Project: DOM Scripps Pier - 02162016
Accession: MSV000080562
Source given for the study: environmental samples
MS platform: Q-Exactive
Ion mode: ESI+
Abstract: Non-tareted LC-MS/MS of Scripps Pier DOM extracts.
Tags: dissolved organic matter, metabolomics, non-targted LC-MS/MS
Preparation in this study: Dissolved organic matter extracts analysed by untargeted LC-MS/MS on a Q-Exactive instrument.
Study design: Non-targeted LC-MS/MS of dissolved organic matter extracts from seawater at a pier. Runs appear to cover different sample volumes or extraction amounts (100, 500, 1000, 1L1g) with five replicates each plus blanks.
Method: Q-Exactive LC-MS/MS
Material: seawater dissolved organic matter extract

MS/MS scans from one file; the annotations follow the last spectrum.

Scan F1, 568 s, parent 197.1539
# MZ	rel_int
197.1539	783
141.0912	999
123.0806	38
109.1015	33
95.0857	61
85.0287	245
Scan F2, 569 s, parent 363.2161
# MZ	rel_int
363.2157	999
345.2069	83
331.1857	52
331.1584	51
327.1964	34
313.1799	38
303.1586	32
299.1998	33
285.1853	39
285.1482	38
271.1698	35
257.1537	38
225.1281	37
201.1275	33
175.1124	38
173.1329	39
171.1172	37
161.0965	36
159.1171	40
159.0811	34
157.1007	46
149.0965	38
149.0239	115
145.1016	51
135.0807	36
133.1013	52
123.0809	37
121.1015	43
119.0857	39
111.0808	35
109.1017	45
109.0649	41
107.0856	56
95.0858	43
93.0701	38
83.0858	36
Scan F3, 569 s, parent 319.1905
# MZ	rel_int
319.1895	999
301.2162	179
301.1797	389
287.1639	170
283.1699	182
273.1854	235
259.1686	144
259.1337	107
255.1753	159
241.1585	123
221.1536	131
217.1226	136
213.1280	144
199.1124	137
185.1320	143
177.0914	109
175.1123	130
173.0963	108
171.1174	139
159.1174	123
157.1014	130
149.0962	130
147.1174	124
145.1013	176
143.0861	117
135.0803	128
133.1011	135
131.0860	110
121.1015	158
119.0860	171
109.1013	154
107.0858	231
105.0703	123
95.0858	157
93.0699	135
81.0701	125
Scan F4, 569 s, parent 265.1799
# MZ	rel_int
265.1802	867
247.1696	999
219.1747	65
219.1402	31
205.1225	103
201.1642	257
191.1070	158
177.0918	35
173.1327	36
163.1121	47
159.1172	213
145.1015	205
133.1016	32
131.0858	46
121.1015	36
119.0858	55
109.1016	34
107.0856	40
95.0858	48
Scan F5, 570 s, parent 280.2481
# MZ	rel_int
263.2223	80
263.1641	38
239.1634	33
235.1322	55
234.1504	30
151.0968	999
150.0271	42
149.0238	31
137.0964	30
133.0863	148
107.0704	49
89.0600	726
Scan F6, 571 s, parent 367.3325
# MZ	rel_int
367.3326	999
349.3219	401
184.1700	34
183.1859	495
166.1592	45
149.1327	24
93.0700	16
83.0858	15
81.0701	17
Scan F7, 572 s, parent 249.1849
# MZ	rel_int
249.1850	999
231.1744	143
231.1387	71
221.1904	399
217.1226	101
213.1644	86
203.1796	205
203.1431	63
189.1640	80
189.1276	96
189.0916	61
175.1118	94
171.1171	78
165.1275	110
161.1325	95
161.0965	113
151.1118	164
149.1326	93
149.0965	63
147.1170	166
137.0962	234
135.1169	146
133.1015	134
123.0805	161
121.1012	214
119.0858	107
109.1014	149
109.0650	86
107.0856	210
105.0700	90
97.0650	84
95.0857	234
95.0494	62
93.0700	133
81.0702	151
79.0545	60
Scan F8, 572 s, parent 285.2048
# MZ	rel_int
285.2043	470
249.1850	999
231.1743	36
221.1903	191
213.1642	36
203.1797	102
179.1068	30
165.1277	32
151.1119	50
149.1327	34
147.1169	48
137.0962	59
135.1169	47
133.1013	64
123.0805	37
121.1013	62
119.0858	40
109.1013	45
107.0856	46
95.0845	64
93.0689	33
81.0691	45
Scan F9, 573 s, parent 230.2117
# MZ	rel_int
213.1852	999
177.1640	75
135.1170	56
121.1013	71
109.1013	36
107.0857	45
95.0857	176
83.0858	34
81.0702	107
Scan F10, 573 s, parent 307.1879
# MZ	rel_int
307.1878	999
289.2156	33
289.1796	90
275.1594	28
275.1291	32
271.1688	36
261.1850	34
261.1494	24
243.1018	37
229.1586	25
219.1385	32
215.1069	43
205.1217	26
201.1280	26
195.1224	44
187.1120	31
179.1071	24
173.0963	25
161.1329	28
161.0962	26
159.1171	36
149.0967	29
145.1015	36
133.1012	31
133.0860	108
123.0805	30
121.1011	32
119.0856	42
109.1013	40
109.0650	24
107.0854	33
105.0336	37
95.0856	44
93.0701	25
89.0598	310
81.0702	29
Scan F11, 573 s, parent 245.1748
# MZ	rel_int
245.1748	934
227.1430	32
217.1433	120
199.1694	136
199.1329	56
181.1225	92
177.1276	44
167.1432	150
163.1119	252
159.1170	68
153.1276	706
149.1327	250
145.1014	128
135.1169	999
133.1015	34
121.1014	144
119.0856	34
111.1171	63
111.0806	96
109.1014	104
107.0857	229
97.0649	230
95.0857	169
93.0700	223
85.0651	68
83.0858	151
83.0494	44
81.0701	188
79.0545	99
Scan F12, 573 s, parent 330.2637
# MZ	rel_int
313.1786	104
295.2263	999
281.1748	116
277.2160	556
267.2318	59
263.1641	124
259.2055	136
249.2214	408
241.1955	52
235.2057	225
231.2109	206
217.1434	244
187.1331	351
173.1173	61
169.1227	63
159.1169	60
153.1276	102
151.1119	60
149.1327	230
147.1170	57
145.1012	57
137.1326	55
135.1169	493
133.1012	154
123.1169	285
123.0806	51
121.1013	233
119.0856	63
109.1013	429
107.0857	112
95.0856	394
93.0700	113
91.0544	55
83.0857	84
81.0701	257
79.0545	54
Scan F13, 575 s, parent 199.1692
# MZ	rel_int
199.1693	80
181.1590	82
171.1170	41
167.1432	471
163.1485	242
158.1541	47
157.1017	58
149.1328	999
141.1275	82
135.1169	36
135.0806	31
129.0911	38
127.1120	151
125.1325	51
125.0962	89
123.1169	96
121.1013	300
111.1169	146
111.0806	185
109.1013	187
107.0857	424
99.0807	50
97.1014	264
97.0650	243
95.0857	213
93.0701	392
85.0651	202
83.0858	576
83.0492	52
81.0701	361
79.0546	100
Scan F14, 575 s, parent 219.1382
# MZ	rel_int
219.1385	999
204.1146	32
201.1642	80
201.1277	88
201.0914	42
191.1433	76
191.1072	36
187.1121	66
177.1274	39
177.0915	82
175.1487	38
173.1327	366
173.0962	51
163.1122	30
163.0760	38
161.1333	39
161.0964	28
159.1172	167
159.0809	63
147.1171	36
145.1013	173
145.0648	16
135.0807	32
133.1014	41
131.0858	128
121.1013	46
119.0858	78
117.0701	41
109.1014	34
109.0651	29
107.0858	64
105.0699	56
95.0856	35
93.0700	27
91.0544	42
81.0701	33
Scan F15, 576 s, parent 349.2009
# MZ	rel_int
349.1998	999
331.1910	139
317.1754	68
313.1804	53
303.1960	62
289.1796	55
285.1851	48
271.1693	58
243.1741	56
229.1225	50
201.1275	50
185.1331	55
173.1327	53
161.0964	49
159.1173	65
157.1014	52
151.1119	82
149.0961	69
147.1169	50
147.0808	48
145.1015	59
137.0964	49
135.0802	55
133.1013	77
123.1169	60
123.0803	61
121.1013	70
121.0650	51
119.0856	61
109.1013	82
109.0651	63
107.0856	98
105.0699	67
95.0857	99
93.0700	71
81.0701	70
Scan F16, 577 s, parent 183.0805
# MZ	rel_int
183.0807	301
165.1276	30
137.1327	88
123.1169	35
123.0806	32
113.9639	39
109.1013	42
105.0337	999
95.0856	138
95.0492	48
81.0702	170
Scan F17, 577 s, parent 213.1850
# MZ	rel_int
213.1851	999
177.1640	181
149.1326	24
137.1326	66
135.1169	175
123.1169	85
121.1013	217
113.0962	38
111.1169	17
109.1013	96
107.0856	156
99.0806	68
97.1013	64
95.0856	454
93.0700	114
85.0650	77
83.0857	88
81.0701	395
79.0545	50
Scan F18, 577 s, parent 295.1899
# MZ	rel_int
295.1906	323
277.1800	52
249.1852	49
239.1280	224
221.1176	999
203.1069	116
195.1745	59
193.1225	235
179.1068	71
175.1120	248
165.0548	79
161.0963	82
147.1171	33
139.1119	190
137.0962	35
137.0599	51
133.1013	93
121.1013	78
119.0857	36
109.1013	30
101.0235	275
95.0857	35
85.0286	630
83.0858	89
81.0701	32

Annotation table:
F1 (197.1539): The ion is C12H21O2+.
Fragment ions: m/z 85.0287 C4H5O2+ (C8H16 lost); m/z 95.0857 C7H11+ (C5H10O2 lost); m/z 141.0912 C8H13O2+ (C4H8 lost); m/z 197.1539 precursor
F2 (363.2161): Best ion formula, uncertain: C21H31O5+.
Fragment ions: m/z 83.0858 C6H11+; m/z 93.0701 C7H9+; m/z 95.0858 C7H11+; m/z 107.0856 C8H11+; m/z 109.0649 C7H9O+; m/z 109.1017 C8H13+; m/z 111.0808 C7H11O+; m/z 119.0857 C9H11+; m/z 121.1015 C9H13+; m/z 123.0809 C8H11O+; m/z 133.1013 C10H13+; m/z 135.0807 C9H11O+; m/z 145.1016 C11H13+; m/z 149.0239 C8H5O3+; m/z 149.0965 C10H13O+; m/z 157.1007 C12H13+; m/z 159.0811 C11H11O+; m/z 159.1171 C12H15+; m/z 161.0965 C11H13O+; m/z 171.1172 C13H15+ (C8H16O5 lost); m/z 173.1329 C13H17+ (C8H14O5 lost); m/z 175.1124 C12H15O+ (C9H16O4 lost); m/z 201.1275 C14H17O+ (C7H14O4 lost); m/z 257.1537 C17H21O2+ (C4H10O3 lost); m/z 271.1698 C18H23O2+ (C3H8O3 lost); m/z 285.1482 C18H21O3+ (C3H10O2 lost); m/z 285.1853 C19H25O2+ (C2H6O3 lost); m/z 299.1998 C20H27O2+ (CH2O2 + H2O lost); m/z 303.1586 C18H23O4+ (C3H8O lost); m/z 313.1799 C20H25O3+ (CH6O2 lost); m/z 327.1964 C21H27O3+ (2 H2O lost); m/z 345.2069 C21H29O4+ (H2O lost); m/z 363.2157 precursor
F3 (319.1905): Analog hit: parthenolide | C=C1C(=O)OC2C1CCC(C)=CCCC1(C)OC21 | [M+H]+ | delta +70.0419 | +C4H6O. Likely C19H26O4, observed as [M+H]+. Treat the relationship as a lead only.
Fragment ions: m/z 81.0701 C6H9+; m/z 93.0699 C7H9+; m/z 95.0858 C7H11+; m/z 105.0703 C8H9+; m/z 107.0858 C8H11+; m/z 109.1013 C8H13+; m/z 119.0860 C9H11+; m/z 121.1015 C9H13+ (C10H14O4 lost); m/z 131.0860 C10H11+ (C9H16O4 lost); m/z 133.1011 C10H13+ (C9H14O4 lost); m/z 143.0861 C11H11+ (C8H16O4 lost); m/z 145.1013 C11H13+ (C8H14O4 lost); m/z 147.1174 C11H15+ (C8H12O4 lost); m/z 149.0962 C10H13O+ (C9H14O3 lost); m/z 157.1014 C12H13+ (C7H14O4 lost); m/z 159.1174 C12H15+ (C7H12O4 lost); m/z 171.1174 C13H15+ (C6H12O4 lost); m/z 173.0963 C12H13O+ (C7H14O3 lost); m/z 175.1123 C12H15O+ (C7H12O3 lost); m/z 185.1320 C14H17+ (C5H10O4 lost); m/z 199.1124 C14H15O+ (C5H12O3 lost); m/z 213.1280 C15H17O+ (C4H10O3 lost); m/z 217.1226 C14H17O2+ (C5H10O2 lost); m/z 241.1585 C17H21O+ (C2H6O3 lost); m/z 255.1753 C18H23O+ (CH2O2 + H2O lost); m/z 259.1337 C16H19O3+ (C3H8O lost); m/z 259.1686 C17H23O2+ (C2H4O2 lost); m/z 273.1854 C18H25O2+ (CH2O2 lost); m/z 283.1699 C19H23O2+ (2 H2O lost); m/z 301.1797 C19H25O3+ (H2O lost); m/z 319.1895 precursor
F4 (265.1799): Ion C16H25O3+, likely [M+H]+ of C16H24O3; structure open.
Fragment ions: m/z 95.0858 C7H11+ (C9H14O3 lost); m/z 119.0858 C9H11+ (C7H14O3 lost); m/z 131.0858 C10H11+ (C6H14O3 lost); m/z 145.1015 C11H13+ (C5H12O3 lost); m/z 159.1172 C12H15+ (C4H10O3 lost); m/z 163.1121 C11H15O+ (C5H10O2 lost); m/z 191.1070 C12H15O2+ (C4H10O lost); m/z 201.1642 C15H21+ (CH2O2 + H2O lost); m/z 205.1225 C13H17O2+ (C3H8O lost); m/z 219.1747 C15H23O+ (CH2O2 lost); m/z 247.1696 C16H23O2+ (H2O lost); m/z 265.1802 precursor
F5 (280.2481): Ion C14H34NO4+, likely [M+NH4]+ of C14H30O4; structure open. Likely class: Organooxygen compounds.
Fragment ions: m/z 107.0704 C4H11O3+ (C10H23NO lost); m/z 151.0968 C6H15O4+ (C8H19N lost); m/z 263.2223 C14H31O4+ (NH3 lost)
Possible structures for C14H30O4 [M+NH4]+ (probability): 2-[2-(2-octoxyethoxy)ethoxy]ethanol, CCCCCCCCOCCOCCOCCO, p=0.43; not listed, p=0.57
F6 (367.3325): The ion is C22H43N2O2+. Likely class: Lactams.
Fragment ions: m/z 149.1327 C11H17+; m/z 166.1592 C11H20N+; m/z 183.1859 C11H23N2+ (C11H20O2 lost); m/z 184.1700 C11H22NO+ (C11H21NO lost); m/z 349.3219 C22H41N2O+ (H2O lost); m/z 367.3326 precursor
F7 (249.1849): The ion is C16H25O2+. Possibly an in-source product of F8.
Fragment ions: m/z 79.0545 C6H7+ (C10H18O2 lost); m/z 81.0702 C6H9+ (C10H16O2 lost); m/z 93.0700 C7H9+ (C9H16O2 lost); m/z 95.0494 C6H7O+ (C10H18O lost); m/z 95.0857 C7H11+ (C9H14O2 lost); m/z 97.0650 C6H9O+ (C10H16O lost); m/z 105.0700 C8H9+ (C8H16O2 lost); m/z 107.0856 C8H11+ (C8H14O2 lost); m/z 109.0650 C7H9O+ (C9H16O lost); m/z 109.1014 C8H13+ (C8H12O2 lost); m/z 119.0858 C9H11+ (C7H14O2 lost); m/z 121.1012 C9H13+ (C7H12O2 lost); m/z 123.0805 C8H11O+ (C8H14O lost); m/z 133.1015 C10H13+ (C6H12O2 lost); m/z 135.1169 C10H15+ (C6H10O2 lost); m/z 137.0962 C9H13O+ (C7H12O lost); m/z 147.1170 C11H15+ (C5H10O2 lost); m/z 149.0965 C10H13O+ (C6H12O lost); m/z 149.1326 C11H17+ (C5H8O2 lost); m/z 151.1118 C10H15O+ (C6H10O lost); m/z 161.0965 C11H13O+ (C5H12O lost); m/z 161.1325 C12H17+ (C4H8O2 lost); m/z 165.1275 C11H17O+ (C5H8O lost); m/z 171.1171 C13H15+ (C3H10O2 lost); m/z 175.1118 C12H15O+ (C4H10O lost); m/z 189.1276 C13H17O+ (C3H8O lost); m/z 189.1640 C14H21+ (C2H4O2 lost); m/z 203.1431 C14H19O+ (C2H6O lost); m/z 203.1796 C15H23+ (CH2O2 lost); m/z 213.1644 C16H21+ (2 H2O lost); m/z 221.1904 C15H25O+ (CO lost); m/z 231.1744 C16H23O+ (H2O lost); m/z 249.1850 precursor
F8 (285.2048): The ion is C16H29O4+.
Fragment ions: m/z 81.0691 C6H9+; m/z 107.0856 C8H11+ (C8H18O4 lost); m/z 109.1013 C8H13+ (C8H16O4 lost); m/z 121.1013 C9H13+ (C7H16O4 lost); m/z 133.1013 C10H13+ (C6H16O4 lost); m/z 135.1169 C10H15+ (C6H14O4 lost); m/z 137.0962 C9H13O+ (C7H16O3 lost); m/z 147.1169 C11H15+ (C5H14O4 lost); m/z 151.1119 C10H15O+ (C6H14O3 lost); m/z 203.1797 C15H23+ (CH6O4 lost); m/z 221.1903 C15H25O+ (CH2O2 + H2O lost); m/z 249.1850 C16H25O2+ (2 H2O lost); m/z 285.2043 precursor
F9 (230.2117): Ion C13H28NO2+, likely [M+NH4]+ of C13H24O2; structure open. Likely class: Organooxygen compounds.
Fragment ions: m/z 81.0702 C6H9+ (C7H19NO2 lost); m/z 95.0857 C7H11+ (C6H17NO2 lost); m/z 107.0857 C8H11+ (C5H17NO2 lost); m/z 121.1013 C9H13+ (C4H15NO2 lost); m/z 135.1170 C10H15+ (C3H13NO2 lost); m/z 177.1640 C13H21+ (2 H2O + NH3 lost); m/z 213.1852 C13H25O2+ (NH3 lost)
Possible structures for C13H24O2 [M+NH4]+ (probability): 11-methyldodecane-2,10-dione, CC(=O)CCCCCCCC(=O)C(C)C, p=0.08; tridecane-2,12-dione, CC(=O)CCCCCCCCCC(C)=O, p=0.05; not listed, p=0.87
F10 (307.1879): The ion is C16H28NaO4+. Another ion of the same compound would help confirm this.
Fragment ions: m/z 81.0702 C6H9+; m/z 93.0701 C7H9+; m/z 95.0856 C7H11+; m/z 105.0336 C7H5O+; m/z 107.0854 C8H11+; m/z 109.0650 C7H9O+ (C9H19NaO3 lost); m/z 109.1013 C8H13+ (C8H15NaO4 lost); m/z 119.0856 C9H11+ (C7H17NaO4 lost); m/z 121.1011 C9H13+ (C7H15NaO4 lost); m/z 123.0805 C8H11O+ (C8H17NaO3 lost); m/z 133.1012 C10H13+ (C6H15NaO4 lost); m/z 145.1015 C11H13+ (C5H15NaO4 lost); m/z 149.0967 C10H13O+ (C6H15NaO3 lost); m/z 159.1171 C12H15+ (C4H13NaO4 lost); m/z 161.0962 C11H13O+ (C5H15NaO3 lost); m/z 161.1329 C12H17+ (C4H11NaO4 lost); m/z 179.1071 C11H15O2+ (C5H13NaO2 lost); m/z 187.1120 C13H15O+ (C3H13NaO3 lost); m/z 201.1280 C14H17O+ (C2H11NaO3 lost); m/z 205.1217 C13H17O2+ (C3H11NaO2 lost); m/z 219.1385 C14H19O2+ (C2H9NaO2 lost); m/z 229.1586 C16H21O+ (H7NaO3 lost); m/z 307.1878 precursor
F11 (245.1748): Ion C13H25O4+, likely [M+H]+ of C13H24O4; structure open.
Fragment ions: m/z 79.0545 C6H7+ (C7H18O4 lost); m/z 81.0701 C6H9+ (C7H16O4 lost); m/z 83.0494 C5H7O+ (C8H18O3 lost); m/z 83.0858 C6H11+ (C7H14O4 lost); m/z 85.0651 C5H9O+ (C8H16O3 lost); m/z 93.0700 C7H9+ (C6H16O4 lost); m/z 95.0857 C7H11+ (C6H14O4 lost); m/z 97.0649 C6H9O+ (C7H16O3 lost); m/z 107.0857 C8H11+ (C5H14O4 lost); m/z 109.1014 C8H13+ (C5H12O4 lost); m/z 111.0806 C7H11O+ (C6H14O3 lost); m/z 111.1171 C8H15+ (C5H10O4 lost); m/z 121.1014 C9H13+ (C4H12O4 lost); m/z 135.1169 C10H15+ (C3H10O4 lost); m/z 145.1014 C11H13+ (C2H12O4 lost); m/z 149.1327 C11H17+ (C2H8O4 lost); m/z 153.1276 C10H17O+ (C3H8O3 lost); m/z 159.1170 C12H15+ (CH10O4 lost); m/z 163.1119 C11H15O+ (C2H10O3 lost); m/z 167.1432 C11H19O+ (C2H6O3 lost); m/z 177.1276 C12H17O+ (CH8O3 lost); m/z 181.1225 C11H17O2+ (C2H8O2 lost); m/z 199.1329 C11H19O3+ (C2H6O lost); m/z 199.1694 C12H23O2+ (CH2O2 lost); m/z 217.1433 C11H21O4+ (C2H4 lost); m/z 245.1748 precursor
F12 (330.2637): Ion C18H36NO4+, likely [M+NH4]+ of C18H32O4; structure open.
Fragment ions: m/z 79.0545 C6H7+; m/z 81.0701 C6H9+; m/z 83.0857 C6H11+; m/z 91.0544 C7H7+; m/z 93.0700 C7H9+; m/z 95.0856 C7H11+; m/z 107.0857 C8H11+; m/z 109.1013 C8H13+; m/z 119.0856 C9H11+; m/z 121.1013 C9H13+; m/z 123.0806 C8H11O+; m/z 123.1169 C9H15+; m/z 133.1012 C10H13+ (C8H23NO4 lost); m/z 135.1169 C10H15+ (C8H21NO4 lost); m/z 137.1326 C10H17+ (C8H19NO4 lost); m/z 145.1012 C11H13+ (C7H23NO4 lost); m/z 147.1170 C11H15+ (C7H21NO4 lost); m/z 149.1327 C11H17+ (C7H19NO4 lost); m/z 151.1119 C10H15O+ (C8H21NO3 lost); m/z 153.1276 C10H17O+ (C8H19NO3 lost); m/z 159.1169 C12H15+ (C6H21NO4 lost); m/z 169.1227 C10H17O2+ (C8H19NO2 lost); m/z 173.1173 C9H17O3+ (C9H19NO lost); m/z 187.1331 C10H19O3+ (C8H17NO lost); m/z 217.1434 C11H21O4+ (C7H15N lost); m/z 231.2109 C17H27+ (CH9NO4 lost); m/z 235.2057 C16H27O+ (C2H9NO3 lost); m/z 241.1955 C18H25+ (H11NO4 lost); m/z 249.2214 C17H29O+ (CH7NO3 lost); m/z 259.2055 C18H27O+ (H9NO3 lost); m/z 267.2318 C17H31O2+ (CH5NO2 lost); m/z 277.2160 C18H29O2+ (2 H2O + NH3 lost); m/z 295.2263 C18H31O3+ (H2O + NH3 lost)
F13 (199.1692): The ion is C12H23O2+.
Fragment ions: m/z 79.0546 C6H7+ (C6H16O2 lost); m/z 81.0701 C6H9+ (C6H14O2 lost); m/z 83.0492 C5H7O+ (C7H16O lost); m/z 83.0858 C6H11+ (C6H12O2 lost); m/z 85.0651 C5H9O+ (C7H14O lost); m/z 93.0701 C7H9+ (C5H14O2 lost); m/z 95.0857 C7H11+ (C5H12O2 lost); m/z 97.0650 C6H9O+ (C6H14O lost); m/z 97.1014 C7H13+ (C5H10O2 lost); m/z 99.0807 C6H11O+ (C6H12O lost); m/z 107.0857 C8H11+ (C4H12O2 lost); m/z 109.1013 C8H13+ (C4H10O2 lost); m/z 111.0806 C7H11O+ (C5H12O lost); m/z 111.1169 C8H15+ (C4H8O2 lost); m/z 121.1013 C9H13+ (C3H10O2 lost); m/z 123.1169 C9H15+ (C3H8O2 lost); m/z 125.0962 C8H13O+ (C4H10O lost); m/z 125.1325 C9H17+ (C3H6O2 lost); m/z 127.1120 C8H15O+ (C4H8O lost); m/z 141.1275 C9H17O+ (C3H6O lost); m/z 149.1328 C11H17+ (CH6O2 lost); m/z 163.1485 C12H19+ (2 H2O lost); m/z 167.1432 C11H19O+ (CH4O lost); m/z 181.1590 C12H21O+ (H2O lost); m/z 199.1693 precursor
F14 (219.1382): The ion is C14H19O2+.
Fragment ions: m/z 81.0701 C6H9+ (C8H10O2 lost); m/z 91.0544 C7H7+ (C7H12O2 lost); m/z 93.0700 C7H9+ (C7H10O2 lost); m/z 95.0856 C7H11+ (C7H8O2 lost); m/z 105.0699 C8H9+ (C6H10O2 lost); m/z 107.0858 C8H11+ (C6H8O2 lost); m/z 109.0651 C7H9O+ (C7H10O lost); m/z 109.1014 C8H13+ (C6H6O2 lost); m/z 117.0701 C9H9+ (C5H10O2 lost); m/z 119.0858 C9H11+ (C5H8O2 lost); m/z 121.1013 C9H13+ (C5H6O2 lost); m/z 131.0858 C10H11+ (C4H8O2 lost); m/z 133.1014 C10H13+ (C4H6O2 lost); m/z 135.0807 C9H11O+ (C5H8O lost); m/z 145.0648 C10H9O+ (C4H10O lost); m/z 145.1013 C11H13+ (C3H6O2 lost); m/z 147.1171 C11H15+ (C3H4O2 lost); m/z 159.0809 C11H11O+ (C3H8O lost); m/z 159.1172 C12H15+ (C2H4O2 lost); m/z 161.0964 C11H13O+ (C3H6O lost); m/z 161.1333 C12H17+ (C2H2O2 lost); m/z 163.0760 C10H11O2+ (C4H8 lost); m/z 163.1122 C11H15O+ (C3H4O lost); m/z 173.0962 C12H13O+ (C2H6O lost); m/z 173.1327 C13H17+ (CH2O2 lost); m/z 175.1487 C13H19+ (CO2 lost); m/z 177.0915 C11H13O2+ (C3H6 lost); m/z 177.1274 C12H17O+ (C2H2O lost); m/z 187.1121 C13H15O+ (CH4O lost); m/z 191.1072 C12H15O2+ (C2H4 lost); m/z 191.1433 C13H19O+ (CO lost); m/z 201.1277 C14H17O+ (H2O lost); m/z 219.1385 precursor
F15 (349.2009): Ion C20H29O5+, likely [M+H]+ of C20H28O5; structure open.
Fragment ions: m/z 81.0701 C6H9+; m/z 93.0700 C7H9+; m/z 95.0857 C7H11+; m/z 105.0699 C8H9+; m/z 107.0856 C8H11+; m/z 109.0651 C7H9O+; m/z 109.1013 C8H13+; m/z 119.0856 C9H11+; m/z 121.0650 C8H9O+; m/z 121.1013 C9H13+; m/z 123.0803 C8H11O+; m/z 123.1169 C9H15+; m/z 133.1013 C10H13+; m/z 135.0802 C9H11O+; m/z 137.0964 C9H13O+; m/z 145.1015 C11H13+; m/z 147.0808 C10H11O+; m/z 147.1169 C11H15+; m/z 149.0961 C10H13O+; m/z 151.1119 C10H15O+ (C10H14O4 lost); m/z 157.1014 C12H13+ (C8H16O5 lost); m/z 159.1173 C12H15+ (C8H14O5 lost); m/z 161.0964 C11H13O+ (C9H16O4 lost); m/z 173.1327 C13H17+ (C7H12O5 lost); m/z 185.1331 C14H17+ (C6H12O5 lost); m/z 201.1275 C14H17O+ (C6H12O4 lost); m/z 229.1225 C15H17O2+ (C5H12O3 lost); m/z 243.1741 C17H23O+ (C3H6O4 lost); m/z 271.1693 C18H23O2+ (C2H6O3 lost); m/z 285.1851 C19H25O2+ (CH2O2 + H2O lost); m/z 289.1796 C18H25O3+ (C2H4O2 lost); m/z 303.1960 C19H27O3+ (CH2O2 lost); m/z 313.1804 C20H25O3+ (2 H2O lost); m/z 317.1754 C19H25O4+ (CH4O lost); m/z 331.1910 C20H27O4+ (H2O lost); m/z 349.1998 precursor
Possible structures for C20H28O5 [M+H]+ (probability): Tricholomalide A, C=C1COC2C3C(=O)CC(C(C)C)C3(C)CC3OC(=O)CC3(C)C12O, p=0.15; not listed, p=0.85
F16 (183.0805): The ion is C13H11O+.
Fragment ions: m/z 95.0492 C6H7O+ (C7H4 lost); m/z 105.0337 C7H5O+ (C6H6 lost); m/z 183.0807 precursor
F17 (213.1850): Ion C13H25O2+, likely [M+H]+ of C13H24O2; structure open.
Fragment ions: m/z 79.0545 C6H7+ (C7H18O2 lost); m/z 81.0701 C6H9+ (C7H16O2 lost); m/z 83.0857 C6H11+ (C7H14O2 lost); m/z 85.0650 C5H9O+ (C8H16O lost); m/z 93.0700 C7H9+ (C6H16O2 lost); m/z 95.0856 C7H11+ (C6H14O2 lost); m/z 97.1013 C7H13+ (C6H12O2 lost); m/z 99.0806 C6H11O+ (C7H14O lost); m/z 107.0856 C8H11+ (C5H14O2 lost); m/z 109.1013 C8H13+ (C5H12O2 lost); m/z 113.0962 C7H13O+ (C6H12O lost); m/z 123.1169 C9H15+ (C4H10O2 lost); m/z 135.1169 C10H15+ (C3H10O2 lost); m/z 137.1326 C10H17+ (C3H8O2 lost); m/z 149.1326 C11H17+ (C2H8O2 lost); m/z 177.1640 C13H21+ (2 H2O lost); m/z 213.1851 precursor
F18 (295.1899): Ion C17H27O4+, likely [M+H]+ of C17H26O4; structure open.
Fragment ions: m/z 83.0858 C6H11+; m/z 85.0286 C4H5O2+; m/z 101.0235 C4H5O3+ (C13H22O lost); m/z 121.1013 C9H13+ (C8H14O4 lost); m/z 133.1013 C10H13+ (C7H14O4 lost); m/z 137.0599 C8H9O2+ (C9H18O2 lost); m/z 139.1119 C9H15O+ (C8H12O3 lost); m/z 161.0963 C11H13O+ (C6H14O3 lost); m/z 165.0548 C9H9O3+ (C8H18O lost); m/z 175.1120 C12H15O+ (C5H12O3 lost); m/z 179.1068 C11H15O2+ (C6H12O2 lost); m/z 193.1225 C12H17O2+ (C5H10O2 lost); m/z 195.1745 C13H23O+ (C4H4O3 lost); m/z 221.1176 C13H17O3+ (C4H10O lost); m/z 239.1280 C13H19O4+ (C4H8 lost); m/z 249.1852 C16H25O2+ (CH2O2 lost); m/z 277.1800 C17H25O3+ (H2O lost); m/z 295.1906 precursor
